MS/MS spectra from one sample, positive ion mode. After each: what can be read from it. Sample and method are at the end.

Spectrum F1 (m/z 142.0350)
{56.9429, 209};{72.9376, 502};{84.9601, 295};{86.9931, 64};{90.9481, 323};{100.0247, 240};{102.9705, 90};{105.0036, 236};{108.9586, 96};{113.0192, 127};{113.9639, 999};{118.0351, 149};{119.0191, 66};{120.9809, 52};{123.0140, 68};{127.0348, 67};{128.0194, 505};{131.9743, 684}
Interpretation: Unassigned. tR 27.0 min.

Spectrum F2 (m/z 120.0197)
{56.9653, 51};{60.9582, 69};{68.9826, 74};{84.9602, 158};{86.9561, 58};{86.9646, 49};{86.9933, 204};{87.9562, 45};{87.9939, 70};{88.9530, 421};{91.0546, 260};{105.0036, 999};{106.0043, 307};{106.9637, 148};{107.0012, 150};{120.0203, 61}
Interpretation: Not annotated. tR 27.0 min.

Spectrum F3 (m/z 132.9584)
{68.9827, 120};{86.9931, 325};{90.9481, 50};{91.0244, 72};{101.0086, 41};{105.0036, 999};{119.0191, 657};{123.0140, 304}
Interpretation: Unknown. tR 27.1 min.

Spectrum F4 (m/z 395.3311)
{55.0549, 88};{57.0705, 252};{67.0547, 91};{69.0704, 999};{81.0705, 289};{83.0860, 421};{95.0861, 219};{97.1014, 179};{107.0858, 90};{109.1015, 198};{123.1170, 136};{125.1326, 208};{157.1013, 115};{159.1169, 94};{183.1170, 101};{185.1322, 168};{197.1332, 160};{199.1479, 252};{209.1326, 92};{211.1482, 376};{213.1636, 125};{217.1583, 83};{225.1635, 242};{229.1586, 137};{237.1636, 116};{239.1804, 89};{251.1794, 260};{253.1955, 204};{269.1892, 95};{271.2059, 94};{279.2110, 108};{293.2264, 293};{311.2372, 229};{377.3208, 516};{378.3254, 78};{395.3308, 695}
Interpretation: Likely formula C28H42O ([M+H]+, ion C28H43O+). Likely class: Steroids and steroid derivatives. (p = 0.75). tR 27.1 min.
Ranked candidates: CC(C)C(C)C=CC(C)C1CC=C2C3=C(CCC21C)C1(C)CCC(O)CC1=CC3 as [M+H]+, p=0.23; Cerevisterol, CC(C)C(C)C=CC(C)C1CCC2C3=CC(O)C4(O)CC(O)CCC4(C)C3CCC21C as [M+H-2H2O]+, p=0.14; something else, p=0.63
Peak formulas, by exact mass: 395.3308: C28H43O+ precursor; 377.3208: C28H41+; 311.2372: C22H31O+; 293.2264: C22H29+; 279.2110: C21H27+; 271.2059: C19H27O+; 253.1955: C19H25+; 251.1794: C19H23+; 239.1804: C18H23+; 237.1636: C18H21+; 229.1586: C16H21O+; 225.1635: C17H21+; 217.1583: C15H21O+; 213.1636: C16H21+; 211.1482: C16H19+; 209.1326: C16H17+; 199.1479: C15H19+; 197.1332: C15H17+; 185.1322: C14H17+; 183.1170: C14H15+; 159.1169: C12H15+; 157.1013: C12H13+; 125.1326: C9H17+; 123.1170: C9H15+; 109.1015: C8H13+; 107.0858: C8H11+; 97.1014: C7H13+; 95.0861: C7H11+; 83.0860: C6H11+; 81.0705: C6H9+; 69.0704: C5H9+; 67.0547: C5H7+; 57.0705: C4H9+; 55.0549: C4H7+

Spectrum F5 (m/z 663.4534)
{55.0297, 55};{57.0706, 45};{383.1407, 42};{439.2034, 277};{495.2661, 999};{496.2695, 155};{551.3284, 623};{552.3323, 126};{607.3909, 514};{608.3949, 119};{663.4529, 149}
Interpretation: Neutral formula C42H63O4P ([M+H]+); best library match Tris(2,4-di-tert-butylphenyl)phosphate, SMILES CC(C)(C)c1ccc(OP(=O)(Oc2ccc(C(C)(C)C)cc2C(C)(C)C)Oc2ccc(C(C)(C)C)cc2C(C)(C)C)c(C(C)(C)C)c1. Class: Organic phosphoric acids and derivatives. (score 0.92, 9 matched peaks). tR 27.1 min.
Peak formulas, by exact mass: 663.4529: C42H64O4P+ precursor; 607.3909: C38H56O4P+; 551.3284: C34H48O4P+; 495.2661: C30H40O4P+; 439.2034: C26H32O4P+; 383.1407: C22H24O4P+

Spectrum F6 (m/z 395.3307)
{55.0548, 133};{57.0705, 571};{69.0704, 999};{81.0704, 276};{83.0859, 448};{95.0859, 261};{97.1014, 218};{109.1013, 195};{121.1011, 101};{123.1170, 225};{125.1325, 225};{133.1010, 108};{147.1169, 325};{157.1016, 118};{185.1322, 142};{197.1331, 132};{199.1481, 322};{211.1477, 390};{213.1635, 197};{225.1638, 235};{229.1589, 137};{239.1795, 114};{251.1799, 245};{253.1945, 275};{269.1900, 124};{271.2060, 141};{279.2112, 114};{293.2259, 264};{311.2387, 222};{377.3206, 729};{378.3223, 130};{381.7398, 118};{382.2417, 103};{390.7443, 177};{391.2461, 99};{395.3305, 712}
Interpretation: Likely formula C28H42O ([M+H]+, ion C28H43O+). Likely class: Steroids and steroid derivatives. (p = 0.74). tR 27.2 min.
Ranked candidates: CC(C)C(C)C=CC(C)C1CC=C2C3=C(CCC21C)C1(C)CCC(O)CC1=CC3 as [M+H]+, p=0.22; Cerevisterol, CC(C)C(C)C=CC(C)C1CCC2C3=CC(O)C4(O)CC(O)CCC4(C)C3CCC21C as [M+H-2H2O]+, p=0.14; something else, p=0.64
Peak formulas, by exact mass: 395.3305: C28H43O+ precursor; 377.3206: C28H41+; 311.2387: C22H31O+; 293.2259: C22H29+; 279.2112: C21H27+; 271.2060: C19H27O+; 269.1900: C19H25O+; 251.1799: C19H23+; 239.1795: C18H23+; 229.1589: C16H21O+; 225.1638: C17H21+; 213.1635: C16H21+; 211.1477: C16H19+; 199.1481: C15H19+; 197.1331: C15H17+; 185.1322: C14H17+; 157.1016: C12H13+; 147.1169: C11H15+; 133.1010: C10H13+; 125.1325: C9H17+; 123.1170: C9H15+; 121.1011: C9H13+; 109.1013: C8H13+; 97.1014: C7H13+; 95.0859: C7H11+; 83.0859: C6H11+; 81.0704: C6H9+; 69.0704: C5H9+; 57.0705: C4H9+; 55.0548: C4H7+

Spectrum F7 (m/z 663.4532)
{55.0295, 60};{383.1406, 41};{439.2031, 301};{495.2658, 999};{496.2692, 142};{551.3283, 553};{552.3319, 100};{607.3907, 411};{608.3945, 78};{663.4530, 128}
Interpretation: [M+H]+, C42H63O4P, CC(C)(C)c1ccc(OP(=O)(Oc2ccc(C(C)(C)C)cc2C(C)(C)C)Oc2ccc(C(C)(C)C)cc2C(C)(C)C)c(C(C)(C)C)c1, Tris(2,4-di-tert-butylphenyl)phosphate [level 2]. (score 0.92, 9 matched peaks). tR 27.2 min.
Peak formulas, by exact mass: 663.4530: C42H64O4P+ precursor; 607.3907: C38H56O4P+; 551.3283: C34H48O4P+; 495.2658: C30H40O4P+; 439.2031: C26H32O4P+; 383.1406: C22H24O4P+

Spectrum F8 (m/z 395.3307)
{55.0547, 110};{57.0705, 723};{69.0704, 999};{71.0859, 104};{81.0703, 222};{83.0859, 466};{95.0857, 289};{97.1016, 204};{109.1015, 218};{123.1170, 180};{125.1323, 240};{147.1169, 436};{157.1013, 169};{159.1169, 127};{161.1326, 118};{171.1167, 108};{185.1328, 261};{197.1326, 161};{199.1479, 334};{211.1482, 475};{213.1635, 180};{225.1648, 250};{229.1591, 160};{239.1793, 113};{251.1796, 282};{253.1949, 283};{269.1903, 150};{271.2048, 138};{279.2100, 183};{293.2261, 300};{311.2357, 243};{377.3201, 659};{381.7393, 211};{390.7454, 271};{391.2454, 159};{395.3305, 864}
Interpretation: Composition C28H43O+; not identified further. (p = 0.99). tR 27.3 min.
Peak formulas, by exact mass: 395.3305: C28H43O+ precursor; 377.3201: C28H41+; 293.2261: C22H29+; 269.1903: C19H25O+; 253.1949: C19H25+; 251.1796: C19H23+; 239.1793: C18H23+; 229.1591: C16H21O+; 225.1648: C17H21+; 213.1635: C16H21+; 211.1482: C16H19+; 199.1479: C15H19+; 197.1326: C15H17+; 185.1328: C14H17+; 171.1167: C13H15+; 161.1326: C12H17+; 159.1169: C12H15+; 157.1013: C12H13+; 147.1169: C11H15+; 125.1323: C9H17+; 123.1170: C9H15+; 109.1015: C8H13+; 97.1016: C7H13+; 95.0857: C7H11+; 83.0859: C6H11+; 81.0703: C6H9+; 71.0859: C5H11+; 69.0704: C5H9+; 57.0705: C4H9+; 55.0547: C4H7+

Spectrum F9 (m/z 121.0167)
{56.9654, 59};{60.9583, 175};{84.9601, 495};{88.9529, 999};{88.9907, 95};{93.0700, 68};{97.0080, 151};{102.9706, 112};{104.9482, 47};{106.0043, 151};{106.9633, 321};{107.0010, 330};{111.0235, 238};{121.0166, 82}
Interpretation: No annotation. tR 27.4 min.

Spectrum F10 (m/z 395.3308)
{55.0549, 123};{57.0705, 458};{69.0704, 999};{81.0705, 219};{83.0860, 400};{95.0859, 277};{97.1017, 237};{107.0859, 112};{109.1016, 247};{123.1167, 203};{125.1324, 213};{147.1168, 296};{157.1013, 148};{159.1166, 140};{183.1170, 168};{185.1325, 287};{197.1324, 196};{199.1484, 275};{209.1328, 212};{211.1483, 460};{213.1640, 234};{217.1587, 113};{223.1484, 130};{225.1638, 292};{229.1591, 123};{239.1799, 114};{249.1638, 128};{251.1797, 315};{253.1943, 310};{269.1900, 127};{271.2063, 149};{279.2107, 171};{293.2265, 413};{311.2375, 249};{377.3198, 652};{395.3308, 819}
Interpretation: Composition C28H43O+; not identified further. (p = 0.99). tR 27.5 min.
Peak formulas, by exact mass: 395.3308: C28H43O+ precursor; 377.3198: C28H41+; 311.2375: C22H31O+; 293.2265: C22H29+; 279.2107: C21H27+; 271.2063: C19H27O+; 269.1900: C19H25O+; 251.1797: C19H23+; 239.1799: C18H23+; 229.1591: C16H21O+; 225.1638: C17H21+; 223.1484: C17H19+; 217.1587: C15H21O+; 213.1640: C16H21+; 211.1483: C16H19+; 209.1328: C16H17+; 199.1484: C15H19+; 197.1324: C15H17+; 185.1325: C14H17+; 183.1170: C14H15+; 159.1166: C12H15+; 157.1013: C12H13+; 147.1168: C11H15+; 125.1324: C9H17+; 123.1167: C9H15+; 109.1016: C8H13+; 107.0859: C8H11+; 97.1017: C7H13+; 95.0859: C7H11+; 83.0860: C6H11+; 81.0705: C6H9+; 69.0704: C5H9+; 57.0705: C4H9+; 55.0549: C4H7+

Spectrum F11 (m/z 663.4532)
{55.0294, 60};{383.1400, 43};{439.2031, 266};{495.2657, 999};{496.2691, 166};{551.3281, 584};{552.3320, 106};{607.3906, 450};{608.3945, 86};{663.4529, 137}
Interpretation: Neutral formula C42H63O4P ([M+H]+); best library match Tris(2,4-di-tert-butylphenyl)phosphate, SMILES c1(C(C)(C)C)ccc(OP(=O)(Oc2ccc(C(C)(C)C)cc2C(C)(C)C)Oc2ccc(C(C)(C)C)cc2C(C)(C)C)c(C(C)(C)C)c1. Class: Organic acids and derivatives > Organic phosphoric acids and derivatives. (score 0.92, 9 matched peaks). tR 27.5 min.
Peak formulas, by exact mass: 663.4529: C42H64O4P+ precursor; 607.3906: C38H56O4P+; 551.3281: C34H48O4P+; 495.2657: C30H40O4P+; 439.2031: C26H32O4P+; 383.1400: C22H24O4P+

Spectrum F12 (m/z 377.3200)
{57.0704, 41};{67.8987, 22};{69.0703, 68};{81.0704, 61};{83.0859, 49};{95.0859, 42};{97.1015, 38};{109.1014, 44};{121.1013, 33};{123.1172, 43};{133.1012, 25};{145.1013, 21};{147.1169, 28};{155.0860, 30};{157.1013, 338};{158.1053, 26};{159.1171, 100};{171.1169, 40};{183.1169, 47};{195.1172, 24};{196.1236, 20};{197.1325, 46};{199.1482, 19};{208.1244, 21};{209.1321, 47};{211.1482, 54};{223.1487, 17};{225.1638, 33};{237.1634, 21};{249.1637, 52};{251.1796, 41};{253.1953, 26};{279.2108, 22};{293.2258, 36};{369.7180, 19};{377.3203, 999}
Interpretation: Composition C28H41+; not identified further. (p = 0.93). tR 27.5 min.
Peak formulas, by exact mass: 377.3203: C28H41+ precursor; 279.2108: C21H27+; 253.1953: C19H25+; 251.1796: C19H23+; 249.1637: C19H21+; 237.1634: C18H21+; 225.1638: C17H21+; 223.1487: C17H19+; 211.1482: C16H19+; 209.1321: C16H17+; 199.1482: C15H19+; 197.1325: C15H17+; 195.1172: C15H15+; 183.1169: C14H15+; 171.1169: C13H15+; 159.1171: C12H15+; 157.1013: C12H13+; 155.0860: C12H11+; 147.1169: C11H15+; 145.1013: C11H13+; 133.1012: C10H13+; 123.1172: C9H15+; 121.1013: C9H13+; 109.1014: C8H13+; 97.1015: C7H13+; 95.0859: C7H11+; 83.0859: C6H11+; 81.0704: C6H9+; 69.0703: C5H9+; 57.0704: C4H9+

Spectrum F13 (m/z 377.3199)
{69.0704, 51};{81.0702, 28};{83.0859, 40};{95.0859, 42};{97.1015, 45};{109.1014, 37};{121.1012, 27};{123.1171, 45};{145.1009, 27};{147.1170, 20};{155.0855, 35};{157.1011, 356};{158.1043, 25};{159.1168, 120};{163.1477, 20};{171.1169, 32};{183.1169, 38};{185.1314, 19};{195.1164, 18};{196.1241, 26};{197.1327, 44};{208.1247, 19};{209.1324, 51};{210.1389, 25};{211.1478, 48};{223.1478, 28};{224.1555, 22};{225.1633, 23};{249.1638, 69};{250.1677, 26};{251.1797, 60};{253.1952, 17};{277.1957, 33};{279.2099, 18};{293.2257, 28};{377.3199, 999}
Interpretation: Composition C28H41+; not identified further. Likely class: Steroids and steroid derivatives. (p = 0.93). tR 27.6 min.
Peak formulas, by exact mass: 377.3199: C28H41+ precursor; 277.1957: C21H25+; 253.1952: C19H25+; 251.1797: C19H23+; 249.1638: C19H21+; 225.1633: C17H21+; 223.1478: C17H19+; 211.1478: C16H19+; 209.1324: C16H17+; 197.1327: C15H17+; 195.1164: C15H15+; 183.1169: C14H15+; 171.1169: C13H15+; 163.1477: C12H19+; 159.1168: C12H15+; 157.1011: C12H13+; 155.0855: C12H11+; 147.1170: C11H15+; 145.1009: C11H13+; 123.1171: C9H15+; 121.1012: C9H13+; 109.1014: C8H13+; 97.1015: C7H13+; 95.0859: C7H11+; 83.0859: C6H11+; 81.0702: C6H9+; 69.0704: C5H9+

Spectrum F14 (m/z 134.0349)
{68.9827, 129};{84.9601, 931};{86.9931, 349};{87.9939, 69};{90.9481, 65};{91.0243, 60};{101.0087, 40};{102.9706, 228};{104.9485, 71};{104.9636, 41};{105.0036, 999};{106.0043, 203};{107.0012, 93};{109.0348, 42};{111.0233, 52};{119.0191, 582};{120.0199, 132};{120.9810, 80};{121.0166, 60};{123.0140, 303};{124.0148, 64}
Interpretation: No confident match or formula. tR 27.6 min.

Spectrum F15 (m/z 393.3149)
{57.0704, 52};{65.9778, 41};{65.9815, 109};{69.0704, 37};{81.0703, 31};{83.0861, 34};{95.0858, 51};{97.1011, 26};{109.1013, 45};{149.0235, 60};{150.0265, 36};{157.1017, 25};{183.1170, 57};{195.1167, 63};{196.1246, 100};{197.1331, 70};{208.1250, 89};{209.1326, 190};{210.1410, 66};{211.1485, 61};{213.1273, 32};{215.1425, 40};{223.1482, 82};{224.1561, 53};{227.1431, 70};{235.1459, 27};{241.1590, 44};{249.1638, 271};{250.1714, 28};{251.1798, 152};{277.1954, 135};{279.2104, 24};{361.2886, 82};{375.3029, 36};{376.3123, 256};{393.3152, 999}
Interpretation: Composition C28H41O+; not identified further. (p = 0.95). tR 27.7 min.
Peak formulas, by exact mass: 393.3152: C28H41O+ precursor; 376.3123: C28H40+•; 361.2886: C27H37+; 279.2104: C21H27+; 277.1954: C21H25+; 251.1798: C19H23+; 250.1714: C19H22+•; 249.1638: C19H21+; 241.1590: C17H21O+; 227.1431: C16H19O+; 224.1561: C17H20+•; 223.1482: C17H19+; 215.1425: C15H19O+; 213.1273: C15H17O+; 211.1485: C16H19+; 210.1410: C16H18+•; 209.1326: C16H17+; 208.1250: C16H16+•; 197.1331: C15H17+; 196.1246: C15H16+•; 195.1167: C15H15+; 183.1170: C14H15+; 157.1017: C12H13+; 109.1013: C8H13+; 97.1011: C7H13+; 95.0858: C7H11+; 83.0861: C6H11+; 81.0703: C6H9+; 69.0704: C5H9+; 57.0704: C4H9+

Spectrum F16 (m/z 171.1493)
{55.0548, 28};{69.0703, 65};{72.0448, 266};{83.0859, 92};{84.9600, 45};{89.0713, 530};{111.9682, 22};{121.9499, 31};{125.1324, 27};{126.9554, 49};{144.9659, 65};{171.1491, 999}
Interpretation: Likely formula C9H18N2O ([M+H]+, ion C9H19N2O+). (p = 0.90). tR 28.1 min.
Ranked candidates for C9H18N2O [M+H]+: 3-Cyclohexyl-1,1-dimethylurea, CN(C)C(=O)NC1CCCCC1, p=0.49; something else, p=0.51
Peak formulas, by exact mass: 171.1491: C9H19N2O+ precursor; 89.0713: C3H9N2O+; 83.0859: C6H11+; 72.0448: C3H6NO+; 69.0703: C5H9+; 55.0548: C4H7+

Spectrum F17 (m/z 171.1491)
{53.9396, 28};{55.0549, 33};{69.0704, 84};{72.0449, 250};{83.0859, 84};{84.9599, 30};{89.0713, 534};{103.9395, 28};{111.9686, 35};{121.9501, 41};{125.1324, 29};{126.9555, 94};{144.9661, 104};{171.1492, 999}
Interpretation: Likely formula C9H18N2O ([M+H]+, ion C9H19N2O+). (p = 0.91). tR 28.2 min.
Peak formulas, by exact mass: 171.1492: C9H19N2O+ precursor; 89.0713: C3H9N2O+; 83.0859: C6H11+; 72.0449: C3H6NO+; 69.0704: C5H9+; 55.0549: C4H7+

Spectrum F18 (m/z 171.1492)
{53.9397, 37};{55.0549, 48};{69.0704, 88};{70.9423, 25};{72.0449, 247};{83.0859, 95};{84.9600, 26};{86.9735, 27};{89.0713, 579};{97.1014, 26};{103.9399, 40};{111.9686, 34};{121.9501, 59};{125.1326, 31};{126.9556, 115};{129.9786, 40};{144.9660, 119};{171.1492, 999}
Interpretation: Likely formula C9H18N2O ([M+H]+, ion C9H19N2O+). (p = 0.91). tR 28.4 min.
Peak formulas, by exact mass: 171.1492: C9H19N2O+ precursor; 97.1014: C7H13+; 89.0713: C3H9N2O+; 83.0859: C6H11+; 72.0449: C3H6NO+; 69.0704: C5H9+; 55.0549: C4H7+

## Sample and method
Source: Pavona decussata
Instrument: ThermoTM Q-ExactiveTM mass spectrometer
Preparation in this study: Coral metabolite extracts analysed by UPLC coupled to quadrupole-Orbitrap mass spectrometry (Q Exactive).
Run details: material: coral
Title: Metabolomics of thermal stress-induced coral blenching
